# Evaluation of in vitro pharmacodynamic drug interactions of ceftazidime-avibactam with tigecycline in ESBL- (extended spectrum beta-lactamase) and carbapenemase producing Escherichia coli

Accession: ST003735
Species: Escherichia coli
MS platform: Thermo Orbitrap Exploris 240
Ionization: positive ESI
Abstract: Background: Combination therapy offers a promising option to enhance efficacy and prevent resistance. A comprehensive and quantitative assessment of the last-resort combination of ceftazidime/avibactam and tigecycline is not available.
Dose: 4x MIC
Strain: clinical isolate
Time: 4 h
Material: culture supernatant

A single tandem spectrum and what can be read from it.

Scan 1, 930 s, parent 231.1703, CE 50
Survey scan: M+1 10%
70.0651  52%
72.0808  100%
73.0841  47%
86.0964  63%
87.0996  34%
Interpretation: Likely formula C11H22N2O3 ([M+H]+, ion C11H23N2O3+). Likely class: Carboxylic acids and derivatives.
Annotated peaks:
86.0964: C5H12N+ (loss of C6H11NO3)
72.0808: C4H10N+ (loss of C7H13NO3)
70.0651: C4H8N+ (loss of C7H15NO3)
